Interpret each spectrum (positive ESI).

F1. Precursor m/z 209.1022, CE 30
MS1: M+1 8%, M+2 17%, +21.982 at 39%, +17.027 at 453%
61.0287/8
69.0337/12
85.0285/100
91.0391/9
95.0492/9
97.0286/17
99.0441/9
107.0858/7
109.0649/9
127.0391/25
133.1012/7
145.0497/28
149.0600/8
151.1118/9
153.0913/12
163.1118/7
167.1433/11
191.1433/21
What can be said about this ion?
C8H17O6+; most likely C8H16O6 as [M+H]+. No structure assigned. Likely class: Organooxygen compounds. Eluted at 4.0 min.
Peak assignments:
- 61.0287 = C2H5O2+
- 69.0337 = C4H5O+
- 85.0285 = C4H5O2+
- 91.0391 = C3H7O3+
- 95.0492 = C6H7O+
- 97.0286 = C5H5O2+
- 99.0441 = C5H7O2+
- 109.0649 = C7H9O+
- 127.0391 = C6H7O3+
- 145.0497 = C6H9O4+
Possible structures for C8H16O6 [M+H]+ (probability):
- Eleutheroside C, CCOC1OC(CO)C(O)C(O)C1O, p=43%
- none of these, p=57%

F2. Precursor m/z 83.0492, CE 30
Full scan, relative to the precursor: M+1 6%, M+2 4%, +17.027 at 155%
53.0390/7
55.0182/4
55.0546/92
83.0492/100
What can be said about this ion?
Ion formula C5H7O+; adduct and structure open. Eluted at 4.1 min.
Peak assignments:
- 53.0390 = C4H5+
- 55.0182 = C3H3O+
- 55.0546 = C4H7+
- 83.0492 = precursor

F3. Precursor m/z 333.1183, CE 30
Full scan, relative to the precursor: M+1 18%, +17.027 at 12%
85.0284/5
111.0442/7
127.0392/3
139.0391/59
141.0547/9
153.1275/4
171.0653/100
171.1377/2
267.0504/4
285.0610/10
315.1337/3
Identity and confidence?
C14H21O9+; most likely C14H20O9 as [M+H]+. No structure assigned. Likely class: Organooxygen compounds. Eluted at 3.9 min.
Peak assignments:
- 85.0284 = C4H5O2+
- 111.0442 = C6H7O2+
- 139.0391 = C7H7O3+
- 141.0547 = C7H9O3+
- 171.0653 = C8H11O4+
- 267.0504 = C12H11O7+
- 285.0610 = C12H13O8+
Possible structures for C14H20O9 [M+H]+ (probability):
- Koaburaside, COc1cc(OC2OC(CO)C(O)C(O)C2O)cc(OC)c1O, p=23%
- Leonuriside A, COc1cc(O)cc(OC)c1OC1OC(CO)C(O)C(O)C1O, p=7%
- COc1ccc(O)c(OC2OC(CO)C(O)C(O)C2O)c1OC, p=3%
- COc1cc(OC2OC(CO)C(O)C(O)C2O)cc(O)c1OC, p=3%
- none of these, p=64%

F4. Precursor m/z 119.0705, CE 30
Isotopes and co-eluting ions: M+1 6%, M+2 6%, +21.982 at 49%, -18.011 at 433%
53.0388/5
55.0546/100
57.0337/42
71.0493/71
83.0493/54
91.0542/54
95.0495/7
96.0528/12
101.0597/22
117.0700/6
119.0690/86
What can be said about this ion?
C5H11O3+; most likely C5H10O3 as [M+H]+. No structure assigned. Eluted at 4.1 min.
Peak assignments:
- 53.0388 = C4H5+
- 55.0546 = C4H7+
- 57.0337 = C3H5O+
- 71.0493 = C4H7O+
- 83.0493 = C5H7O+
- 101.0597 = C5H9O2+
- 119.0690 = precursor

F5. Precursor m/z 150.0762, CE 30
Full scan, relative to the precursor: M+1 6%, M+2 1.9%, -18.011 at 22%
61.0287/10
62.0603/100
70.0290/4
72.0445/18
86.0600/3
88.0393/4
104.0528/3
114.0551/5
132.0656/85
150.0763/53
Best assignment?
C5H12NO4+; most likely C5H11NO4 as [M+H]+. No structure assigned. Eluted at 4.0 min.
Peak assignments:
- 61.0287 = C2H5O2+
- 62.0603 = C2H8NO+
- 72.0445 = C3H6NO+
- 88.0393 = C3H6NO2+
- 114.0551 = C5H8NO2+
- 132.0656 = C5H10NO3+
- 150.0763 = precursor
Possible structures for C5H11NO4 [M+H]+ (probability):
- 2-aminoethyl 2,3-dihydroxypropanoate, NCCOC(=O)C(O)CO, p=29%
- 2,3-dihydroxy-N-(2-hydroxyethyl)propanamide, O=C(NCCO)C(O)CO (in silico), p=8%
- none of these, p=63%

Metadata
Sample origin: Arabidopsis thaliana
Mass spectrometer: Thermo Q Exactive HF hybrid Orbitrap
Sample: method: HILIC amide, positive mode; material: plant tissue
Title: Arabidopsis Nit1 knockout metabolomics
